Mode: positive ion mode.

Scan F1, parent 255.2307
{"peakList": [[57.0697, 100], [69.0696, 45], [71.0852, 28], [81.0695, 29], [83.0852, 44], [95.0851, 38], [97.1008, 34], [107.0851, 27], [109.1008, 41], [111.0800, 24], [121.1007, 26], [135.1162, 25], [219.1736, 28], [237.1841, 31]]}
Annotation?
C16H31O2+; most likely C16H30O2 as [M+H]+. No structure assigned. RT = 133 s.
Annotated peaks: 57.0697 C4H9+; 69.0696 C5H9+; 71.0852 C5H11+; 81.0695 C6H9+; 83.0852 C6H11+; 95.0851 C7H11+; 97.1008 C7H13+; 107.0851 C8H11+; 109.1008 C8H13+; 111.0800 C7H11O+; 121.1007 C9H13+; 135.1162 C10H15+

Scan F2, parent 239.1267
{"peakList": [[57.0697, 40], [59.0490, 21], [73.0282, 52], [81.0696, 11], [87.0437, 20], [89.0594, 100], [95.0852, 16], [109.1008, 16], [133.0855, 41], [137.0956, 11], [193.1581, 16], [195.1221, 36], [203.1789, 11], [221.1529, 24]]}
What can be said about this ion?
C13H19O4+; most likely C13H18O4 as [M+H]+. No structure assigned. RT = 135 s.
Annotated peaks: 57.0697 C4H9+; 59.0490 C3H7O+; 73.0282 C3H5O2+; 81.0696 C6H9+; 87.0437 C4H7O2+; 89.0594 C4H9O2+; 95.0852 C7H11+; 109.1008 C8H13+; 133.0855 C6H13O3+; 137.0956 C9H13O+

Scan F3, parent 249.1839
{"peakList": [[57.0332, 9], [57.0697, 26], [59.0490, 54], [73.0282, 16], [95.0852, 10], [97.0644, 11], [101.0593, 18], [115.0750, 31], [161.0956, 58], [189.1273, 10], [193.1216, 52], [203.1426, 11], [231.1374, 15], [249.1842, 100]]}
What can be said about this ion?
C16H25O2+; most likely C16H24O2 as [M+H]+. No structure assigned. RT = 140 s.
Annotated peaks: 57.0332 C3H5O+; 57.0697 C4H9+; 59.0490 C3H7O+; 73.0282 C3H5O2+; 95.0852 C7H11+; 97.0644 C6H9O+; 101.0593 C5H9O2+; 115.0750 C6H11O2+; 161.0956 C11H13O+ loss of C5H12O; 189.1273 C13H17O+ loss of C3H8O; 193.1216 C12H17O2+ loss of C4H8; 203.1426 C14H19O+ loss of C2H6O; 249.1842 C16H25O2+ (precursor)

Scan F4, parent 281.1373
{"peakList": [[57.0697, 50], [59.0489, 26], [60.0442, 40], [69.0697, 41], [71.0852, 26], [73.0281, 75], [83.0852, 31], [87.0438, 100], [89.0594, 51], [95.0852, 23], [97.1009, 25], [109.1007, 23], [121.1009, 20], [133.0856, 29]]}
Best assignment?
Ion formula C15H21O5+; adduct and structure open. RT = 144 s.
Annotated peaks: 57.0697 C4H9+; 59.0489 C3H7O+; 69.0697 C5H9+; 71.0852 C5H11+; 73.0281 C3H5O2+; 83.0852 C6H11+; 87.0438 C4H7O2+; 89.0594 C4H9O2+; 95.0852 C7H11+; 97.1009 C7H13+; 109.1007 C8H13+; 121.1009 C9H13+; 133.0856 C6H13O3+

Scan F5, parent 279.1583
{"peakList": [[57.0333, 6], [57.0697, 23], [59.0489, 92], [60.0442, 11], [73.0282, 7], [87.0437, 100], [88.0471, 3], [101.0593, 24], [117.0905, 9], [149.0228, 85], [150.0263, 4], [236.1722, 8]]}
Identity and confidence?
C16H23O4+; most likely C16H22O4 as [M+H]+. No structure assigned. Likely class: Benzene and substituted derivatives. RT = 145 s.
Annotated peaks: 57.0333 C3H5O+; 57.0697 C4H9+; 59.0489 C3H7O+; 73.0282 C3H5O2+; 87.0437 C4H7O2+; 101.0593 C5H9O2+; 117.0905 C6H13O2+; 149.0228 C8H5O3+

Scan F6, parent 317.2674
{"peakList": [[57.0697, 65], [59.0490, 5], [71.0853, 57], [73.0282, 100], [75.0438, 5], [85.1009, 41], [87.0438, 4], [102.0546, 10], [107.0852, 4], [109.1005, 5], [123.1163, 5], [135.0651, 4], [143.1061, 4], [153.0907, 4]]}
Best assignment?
C18H37O4+; most likely C18H36O4 as [M+H]+. No structure assigned. RT = 145 s.
Annotated peaks: 57.0697 C4H9+; 59.0490 C3H7O+; 71.0853 C5H11+; 73.0282 C3H5O2+; 75.0438 C3H7O2+; 85.1009 C6H13+; 107.0852 C8H11+; 109.1005 C8H13+; 123.1163 C9H15+; 135.0651 C5H11O4+; 143.1061 C8H15O2+; 153.0907 C9H13O2+

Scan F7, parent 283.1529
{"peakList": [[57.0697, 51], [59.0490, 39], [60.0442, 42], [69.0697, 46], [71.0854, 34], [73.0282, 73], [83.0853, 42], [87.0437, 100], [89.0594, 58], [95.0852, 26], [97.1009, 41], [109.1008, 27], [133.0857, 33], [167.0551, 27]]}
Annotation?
C15H23O5+; most likely C15H22O5 as [M+H]+. No structure assigned. RT = 146 s.
Annotated peaks: 57.0697 C4H9+; 59.0490 C3H7O+; 69.0697 C5H9+; 71.0854 C5H11+; 73.0282 C3H5O2+; 83.0853 C6H11+; 87.0437 C4H7O2+; 89.0594 C4H9O2+; 95.0852 C7H11+; 97.1009 C7H13+; 109.1008 C8H13+; 133.0857 C6H13O3+

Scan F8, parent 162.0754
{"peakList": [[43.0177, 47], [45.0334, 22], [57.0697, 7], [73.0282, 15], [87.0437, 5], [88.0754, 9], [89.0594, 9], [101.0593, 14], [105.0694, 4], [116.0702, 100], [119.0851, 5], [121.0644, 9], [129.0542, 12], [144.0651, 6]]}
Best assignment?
C6H12NO4+; most likely C6H11NO4 as [M+H]+. No structure assigned. Likely class: Carboxylic acids and derivatives. RT = 152 s.
Annotated peaks: 43.0177 C2H3O+; 45.0334 C2H5O+; 57.0697 C4H9+; 73.0282 C3H5O2+ loss of C3H7NO2; 87.0437 C4H7O2+ loss of C2H5NO2; 88.0754 C4H10NO+ loss of C2H2O3; 89.0594 C4H9O2+ loss of C2H3NO2; 101.0593 C5H9O2+ loss of CH3NO2; 116.0702 C5H10NO2+ loss of CH2O2; 144.0651 C6H10NO3+ loss of H2O

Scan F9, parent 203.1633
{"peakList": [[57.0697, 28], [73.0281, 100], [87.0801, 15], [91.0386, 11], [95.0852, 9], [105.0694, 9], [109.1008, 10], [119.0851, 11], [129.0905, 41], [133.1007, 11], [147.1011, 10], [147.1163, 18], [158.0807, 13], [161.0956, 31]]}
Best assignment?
C11H23O3+; most likely C11H22O3 as [M+H]+. No structure assigned. RT = 154 s.
Annotated peaks: 57.0697 C4H9+; 73.0281 C3H5O2+; 87.0801 C5H11O+; 91.0386 C3H7O3+; 95.0852 C7H11+; 105.0694 C8H9+ loss of C3H14O3; 109.1008 C8H13+ loss of C3H10O3; 119.0851 C9H11+ loss of C2H12O3; 129.0905 C7H13O2+ loss of C4H10O; 133.1007 C10H13+ loss of CH10O3; 147.1011 C7H15O3+ loss of C4H8

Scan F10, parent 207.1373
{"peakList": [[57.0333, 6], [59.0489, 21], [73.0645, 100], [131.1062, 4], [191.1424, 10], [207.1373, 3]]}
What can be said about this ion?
Tentative composition C13H19O2+. RT = 155 s.
Annotated peaks: 57.0333 C3H5O+; 59.0489 C3H7O+; 73.0645 C4H9O+; 207.1373 C13H19O2+ (precursor)

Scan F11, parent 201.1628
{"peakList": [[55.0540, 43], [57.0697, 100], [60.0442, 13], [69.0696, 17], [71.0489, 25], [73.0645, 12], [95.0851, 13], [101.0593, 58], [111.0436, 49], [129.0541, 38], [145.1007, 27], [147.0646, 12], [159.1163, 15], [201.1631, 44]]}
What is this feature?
Ion formula C15H21+; adduct and structure open. RT = 156 s.
Annotated peaks: 55.0540 C4H7+; 57.0697 C4H9+; 69.0696 C5H9+; 95.0851 C7H11+; 145.1007 C11H13+ loss of C4H8; 159.1163 C12H15+ loss of C3H6; 201.1631 C15H21+ (precursor)

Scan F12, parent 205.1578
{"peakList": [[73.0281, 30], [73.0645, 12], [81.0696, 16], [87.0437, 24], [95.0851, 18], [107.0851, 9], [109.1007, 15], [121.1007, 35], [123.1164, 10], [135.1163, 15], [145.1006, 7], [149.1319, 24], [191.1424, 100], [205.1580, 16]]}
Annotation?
Ion formula C14H21O+; adduct and structure open. RT = 156 s.
Annotated peaks: 73.0645 C4H9O+; 81.0696 C6H9+; 95.0851 C7H11+; 107.0851 C8H11+ loss of C6H10O; 109.1007 C8H13+ loss of C6H8O; 121.1007 C9H13+ loss of C5H8O; 123.1164 C9H15+ loss of C5H6O; 135.1163 C10H15+ loss of C4H6O; 145.1006 C11H13+ loss of C3H8O; 149.1319 C11H17+ loss of C3H4O; 191.1424 C13H19O+ loss of CH2; 205.1580 C14H21O+ (precursor)

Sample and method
Species: Archangium primigenium
MS platform: Orbitrap Fusion
Run details: method: Orbitrap Fusion
Study: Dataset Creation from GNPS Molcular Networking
Tags: Archangium
